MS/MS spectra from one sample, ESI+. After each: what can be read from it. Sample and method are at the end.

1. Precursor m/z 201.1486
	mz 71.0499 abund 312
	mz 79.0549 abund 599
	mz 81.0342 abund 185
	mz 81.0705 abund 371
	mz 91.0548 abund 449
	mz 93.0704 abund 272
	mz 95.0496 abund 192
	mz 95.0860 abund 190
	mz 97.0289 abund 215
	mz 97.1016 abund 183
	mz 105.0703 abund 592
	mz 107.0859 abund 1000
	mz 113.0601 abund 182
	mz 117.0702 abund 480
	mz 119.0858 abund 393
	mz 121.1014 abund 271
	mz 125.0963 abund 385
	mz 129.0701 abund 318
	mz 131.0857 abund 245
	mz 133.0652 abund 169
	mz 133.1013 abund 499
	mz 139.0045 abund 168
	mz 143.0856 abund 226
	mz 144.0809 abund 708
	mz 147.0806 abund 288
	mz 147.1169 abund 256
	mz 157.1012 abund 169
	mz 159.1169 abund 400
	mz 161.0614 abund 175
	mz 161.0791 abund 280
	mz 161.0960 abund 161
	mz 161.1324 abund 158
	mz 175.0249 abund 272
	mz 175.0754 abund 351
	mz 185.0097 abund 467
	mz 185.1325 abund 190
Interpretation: Peaks explained: 107.0859 C8H11+, 105.0703 C8H9+, 79.0549 C6H7+. Composition C11H21O3+; not identified further. Estimated probability 0.94. Retention time: 623 s.

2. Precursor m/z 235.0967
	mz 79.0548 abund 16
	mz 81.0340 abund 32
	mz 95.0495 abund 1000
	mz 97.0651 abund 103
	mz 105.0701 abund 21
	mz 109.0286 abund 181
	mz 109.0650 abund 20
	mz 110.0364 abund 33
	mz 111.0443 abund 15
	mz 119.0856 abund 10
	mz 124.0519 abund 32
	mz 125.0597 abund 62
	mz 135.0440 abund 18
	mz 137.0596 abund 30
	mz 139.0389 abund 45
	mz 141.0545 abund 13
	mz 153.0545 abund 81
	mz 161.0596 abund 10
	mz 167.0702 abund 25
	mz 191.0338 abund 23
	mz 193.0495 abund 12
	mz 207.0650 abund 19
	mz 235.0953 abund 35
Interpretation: Peaks explained: 153.0545 C8H9O3+, 139.0389 C7H7O3+, 125.0597 C7H9O2+, 109.0286 C6H5O2+, 97.0651 C6H9O+, 95.0495 C6H7O+. Composition C13H15O4+; not identified further. Estimated probability 1.00. Retention time: 620 s.

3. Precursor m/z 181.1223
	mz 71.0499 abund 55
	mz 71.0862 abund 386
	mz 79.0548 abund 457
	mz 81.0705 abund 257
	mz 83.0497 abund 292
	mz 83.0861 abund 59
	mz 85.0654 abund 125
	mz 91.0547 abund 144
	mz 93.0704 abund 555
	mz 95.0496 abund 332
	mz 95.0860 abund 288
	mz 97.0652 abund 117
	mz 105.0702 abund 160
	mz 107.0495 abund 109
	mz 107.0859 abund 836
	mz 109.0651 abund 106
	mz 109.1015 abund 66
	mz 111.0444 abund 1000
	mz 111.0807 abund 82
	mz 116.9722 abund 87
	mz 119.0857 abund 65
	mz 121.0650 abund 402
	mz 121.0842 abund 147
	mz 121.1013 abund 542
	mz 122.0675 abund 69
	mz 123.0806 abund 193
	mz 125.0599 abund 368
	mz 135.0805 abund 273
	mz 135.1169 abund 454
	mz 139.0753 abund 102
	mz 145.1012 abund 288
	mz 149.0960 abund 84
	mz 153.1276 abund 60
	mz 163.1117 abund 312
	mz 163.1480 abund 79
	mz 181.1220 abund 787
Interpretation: Peaks explained: 111.0444 C6H7O2+, 107.0859 C8H11+. Composition C11H17O2+; not identified further. Estimated probability 1.00. Retention time: 624 s.

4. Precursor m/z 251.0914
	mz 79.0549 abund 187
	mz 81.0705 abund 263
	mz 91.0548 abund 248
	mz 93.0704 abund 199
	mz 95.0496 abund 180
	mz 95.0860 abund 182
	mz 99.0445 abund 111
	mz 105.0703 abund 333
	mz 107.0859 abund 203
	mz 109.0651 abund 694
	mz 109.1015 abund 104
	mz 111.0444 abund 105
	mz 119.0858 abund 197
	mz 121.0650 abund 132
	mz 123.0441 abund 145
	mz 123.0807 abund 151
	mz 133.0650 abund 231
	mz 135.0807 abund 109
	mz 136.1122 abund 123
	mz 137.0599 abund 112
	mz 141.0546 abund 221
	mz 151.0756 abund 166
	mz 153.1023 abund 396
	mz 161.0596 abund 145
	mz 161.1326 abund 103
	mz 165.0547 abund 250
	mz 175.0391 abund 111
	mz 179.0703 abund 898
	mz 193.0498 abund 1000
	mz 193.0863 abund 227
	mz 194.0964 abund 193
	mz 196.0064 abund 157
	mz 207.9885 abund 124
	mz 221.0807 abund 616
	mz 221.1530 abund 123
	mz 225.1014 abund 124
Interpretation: Main product ions: 221.0807 C12H13O4+, 193.0498 C10H9O4+, 179.0703 C10H11O3+, 109.0651 C7H9O+, 105.0703 C8H9+, 81.0705 C6H9+. Composition C13H15O5+; not identified further. Estimated probability 0.98. Retention time: 616 s.

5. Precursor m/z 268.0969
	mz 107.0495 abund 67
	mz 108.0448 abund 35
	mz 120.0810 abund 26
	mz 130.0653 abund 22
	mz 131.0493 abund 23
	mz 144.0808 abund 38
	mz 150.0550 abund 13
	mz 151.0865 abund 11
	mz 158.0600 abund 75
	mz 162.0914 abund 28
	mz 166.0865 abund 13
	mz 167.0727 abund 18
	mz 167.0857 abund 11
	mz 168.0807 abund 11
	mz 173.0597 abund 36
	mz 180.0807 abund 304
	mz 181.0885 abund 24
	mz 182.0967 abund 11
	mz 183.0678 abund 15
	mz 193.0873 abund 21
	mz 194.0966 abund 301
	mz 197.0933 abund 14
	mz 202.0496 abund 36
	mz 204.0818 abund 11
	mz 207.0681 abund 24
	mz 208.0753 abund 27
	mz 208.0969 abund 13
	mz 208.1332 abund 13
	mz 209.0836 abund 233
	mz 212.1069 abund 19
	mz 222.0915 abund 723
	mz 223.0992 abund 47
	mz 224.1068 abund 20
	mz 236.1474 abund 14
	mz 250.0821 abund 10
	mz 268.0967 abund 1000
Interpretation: Main product ions: 222.0915 C15H12NO+, 180.0807 C13H10N+. Likely formula C16H13NO3 ([M+H]+, ion C16H14NO3+). Estimated probability 0.79. Retention time: 608 s.

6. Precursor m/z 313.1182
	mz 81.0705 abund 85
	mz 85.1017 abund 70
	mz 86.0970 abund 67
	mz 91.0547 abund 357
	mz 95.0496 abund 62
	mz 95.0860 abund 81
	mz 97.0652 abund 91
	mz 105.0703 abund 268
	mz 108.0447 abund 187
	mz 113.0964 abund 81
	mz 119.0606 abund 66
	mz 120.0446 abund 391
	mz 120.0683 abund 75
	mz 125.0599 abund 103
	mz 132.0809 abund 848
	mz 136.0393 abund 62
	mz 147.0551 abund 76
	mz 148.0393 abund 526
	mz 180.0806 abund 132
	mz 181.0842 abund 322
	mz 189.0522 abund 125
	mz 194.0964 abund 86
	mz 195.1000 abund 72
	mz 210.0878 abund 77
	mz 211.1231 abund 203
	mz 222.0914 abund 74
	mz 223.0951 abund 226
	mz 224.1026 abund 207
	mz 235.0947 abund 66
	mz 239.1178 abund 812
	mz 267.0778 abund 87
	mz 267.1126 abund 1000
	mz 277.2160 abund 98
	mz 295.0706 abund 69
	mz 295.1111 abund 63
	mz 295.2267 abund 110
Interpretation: Main product ions: 267.1126 C16H15N2O2+, 239.1178 C15H15N2O+, 148.0393 C8H6NO2+, 132.0809 C9H10N+, 120.0446 C7H6NO+, 91.0547 C7H7+. Likely formula C17H16N2O4 ([M+H]+, ion C17H17N2O4+). Estimated probability 0.83. Retention time: 621 s.

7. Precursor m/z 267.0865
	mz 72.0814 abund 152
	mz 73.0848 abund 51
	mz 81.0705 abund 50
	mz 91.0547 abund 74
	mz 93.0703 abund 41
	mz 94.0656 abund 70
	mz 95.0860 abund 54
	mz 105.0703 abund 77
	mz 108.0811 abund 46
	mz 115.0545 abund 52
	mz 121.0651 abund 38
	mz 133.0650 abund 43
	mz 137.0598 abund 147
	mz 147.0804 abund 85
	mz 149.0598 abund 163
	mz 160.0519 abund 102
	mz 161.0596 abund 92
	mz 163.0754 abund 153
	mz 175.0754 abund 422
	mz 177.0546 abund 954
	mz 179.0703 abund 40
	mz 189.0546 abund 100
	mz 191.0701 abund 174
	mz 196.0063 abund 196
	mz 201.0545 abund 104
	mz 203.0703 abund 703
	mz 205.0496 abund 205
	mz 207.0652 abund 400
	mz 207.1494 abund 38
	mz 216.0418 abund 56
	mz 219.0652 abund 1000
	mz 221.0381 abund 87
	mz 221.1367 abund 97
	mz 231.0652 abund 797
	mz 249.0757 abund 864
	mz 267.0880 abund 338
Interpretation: Composition C13H15O6+; not identified further. Estimated probability 1.00. Retention time: 618 s.

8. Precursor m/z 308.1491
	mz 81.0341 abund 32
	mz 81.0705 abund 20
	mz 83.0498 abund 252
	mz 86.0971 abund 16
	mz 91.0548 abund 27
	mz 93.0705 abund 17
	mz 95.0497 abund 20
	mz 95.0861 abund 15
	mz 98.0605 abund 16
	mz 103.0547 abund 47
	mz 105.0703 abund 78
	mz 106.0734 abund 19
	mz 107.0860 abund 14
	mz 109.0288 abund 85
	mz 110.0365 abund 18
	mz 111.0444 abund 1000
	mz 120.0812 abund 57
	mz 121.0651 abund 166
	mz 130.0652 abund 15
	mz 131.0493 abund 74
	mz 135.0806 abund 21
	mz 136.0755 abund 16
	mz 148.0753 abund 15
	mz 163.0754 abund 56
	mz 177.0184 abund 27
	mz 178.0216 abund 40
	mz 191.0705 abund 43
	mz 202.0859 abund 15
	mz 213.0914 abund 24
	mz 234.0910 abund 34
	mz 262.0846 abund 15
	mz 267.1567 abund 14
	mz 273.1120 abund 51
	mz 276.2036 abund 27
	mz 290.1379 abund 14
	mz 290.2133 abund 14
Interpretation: Composition C16H22NO5+; not identified further. Estimated probability 0.99. Retention time: 612 s.

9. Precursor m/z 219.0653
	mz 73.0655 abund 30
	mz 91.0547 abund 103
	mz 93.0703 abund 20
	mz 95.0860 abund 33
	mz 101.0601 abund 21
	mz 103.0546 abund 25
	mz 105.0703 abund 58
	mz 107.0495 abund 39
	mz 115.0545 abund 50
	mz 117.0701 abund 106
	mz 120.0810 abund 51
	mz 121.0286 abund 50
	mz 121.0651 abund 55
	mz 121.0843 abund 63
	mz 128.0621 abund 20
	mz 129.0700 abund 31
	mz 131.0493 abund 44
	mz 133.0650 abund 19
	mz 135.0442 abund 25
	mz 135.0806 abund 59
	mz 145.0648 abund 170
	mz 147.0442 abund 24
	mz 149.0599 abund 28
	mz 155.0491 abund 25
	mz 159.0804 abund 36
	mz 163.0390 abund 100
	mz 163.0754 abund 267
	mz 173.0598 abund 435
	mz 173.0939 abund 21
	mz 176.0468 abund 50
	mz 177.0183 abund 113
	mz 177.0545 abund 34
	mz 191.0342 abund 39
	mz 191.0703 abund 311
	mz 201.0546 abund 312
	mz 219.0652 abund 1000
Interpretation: Peaks explained: 201.0546 C12H9O3+, 173.0598 C11H9O2+. Formula only (level 4): ion C12H11O4+; adduct uncertain. Retention time: 609 s.

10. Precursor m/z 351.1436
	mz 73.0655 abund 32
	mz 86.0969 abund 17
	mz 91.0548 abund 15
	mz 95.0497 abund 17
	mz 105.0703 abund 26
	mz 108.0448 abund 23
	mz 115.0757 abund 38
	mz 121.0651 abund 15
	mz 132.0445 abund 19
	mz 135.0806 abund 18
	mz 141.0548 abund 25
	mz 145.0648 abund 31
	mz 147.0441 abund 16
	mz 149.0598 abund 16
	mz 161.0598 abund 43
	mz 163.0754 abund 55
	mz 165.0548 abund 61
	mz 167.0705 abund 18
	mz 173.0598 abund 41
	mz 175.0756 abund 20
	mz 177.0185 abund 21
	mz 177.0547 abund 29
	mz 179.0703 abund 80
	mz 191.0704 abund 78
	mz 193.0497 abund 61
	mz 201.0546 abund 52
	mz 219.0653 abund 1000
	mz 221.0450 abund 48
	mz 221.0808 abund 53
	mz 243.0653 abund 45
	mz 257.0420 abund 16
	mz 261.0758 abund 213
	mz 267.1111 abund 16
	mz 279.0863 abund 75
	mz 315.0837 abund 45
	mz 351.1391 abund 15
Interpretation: Peaks explained: 261.0758 C14H13O5+, 219.0653 C12H11O4+, 179.0703 C10H11O3+. Likely formula C18H22O7 ([M+H]+, ion C18H23O7+). Estimated probability 0.83. Retention time: 611 s.

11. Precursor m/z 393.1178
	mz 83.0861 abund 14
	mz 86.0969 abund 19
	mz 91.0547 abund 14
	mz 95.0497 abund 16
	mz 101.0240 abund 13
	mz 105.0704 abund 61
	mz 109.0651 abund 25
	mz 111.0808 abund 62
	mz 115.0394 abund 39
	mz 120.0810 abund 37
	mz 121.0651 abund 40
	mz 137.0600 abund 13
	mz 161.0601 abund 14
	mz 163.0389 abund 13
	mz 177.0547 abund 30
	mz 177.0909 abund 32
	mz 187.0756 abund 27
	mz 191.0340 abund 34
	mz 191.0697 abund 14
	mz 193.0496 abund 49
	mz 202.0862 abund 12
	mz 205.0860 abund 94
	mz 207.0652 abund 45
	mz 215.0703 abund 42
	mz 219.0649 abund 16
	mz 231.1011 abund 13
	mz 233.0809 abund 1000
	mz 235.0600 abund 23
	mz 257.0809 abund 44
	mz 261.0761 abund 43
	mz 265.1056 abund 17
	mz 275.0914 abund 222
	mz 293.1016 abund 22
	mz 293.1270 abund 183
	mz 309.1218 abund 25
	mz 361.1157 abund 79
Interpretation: Fragment formulas: 275.0914 C15H15O5+, 233.0809 C13H13O4+, 205.0860 C12H13O3+, 111.0808 C7H11O+. Composition C19H21O9+; not identified further. Estimated probability 0.91. Retention time: 608 s.

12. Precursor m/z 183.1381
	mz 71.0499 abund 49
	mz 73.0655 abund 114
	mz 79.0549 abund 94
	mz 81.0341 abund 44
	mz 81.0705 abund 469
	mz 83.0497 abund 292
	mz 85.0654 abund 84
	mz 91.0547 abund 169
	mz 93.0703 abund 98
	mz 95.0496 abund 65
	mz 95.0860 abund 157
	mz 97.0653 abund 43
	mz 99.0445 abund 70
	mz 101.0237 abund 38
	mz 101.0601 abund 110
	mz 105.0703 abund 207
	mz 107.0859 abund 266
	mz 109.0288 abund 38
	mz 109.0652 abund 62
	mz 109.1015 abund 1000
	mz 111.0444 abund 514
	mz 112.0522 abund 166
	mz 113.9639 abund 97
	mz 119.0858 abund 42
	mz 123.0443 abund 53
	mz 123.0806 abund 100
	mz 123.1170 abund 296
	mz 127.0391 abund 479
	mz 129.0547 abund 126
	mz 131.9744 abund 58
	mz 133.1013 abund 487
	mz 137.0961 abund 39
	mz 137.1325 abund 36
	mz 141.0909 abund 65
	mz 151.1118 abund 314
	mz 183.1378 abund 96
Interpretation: Main product ions: 111.0444 C6H7O2+, 109.1015 C8H13+. Likely formula C11H18O2 ([M+H]+, ion C11H19O2+). Estimated probability 0.84. Retention time: 619 s.

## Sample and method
Study organism: Streptomyces
MS platform: Q Exactive
Sample: extract: methanol; genotype: wild type
Dataset: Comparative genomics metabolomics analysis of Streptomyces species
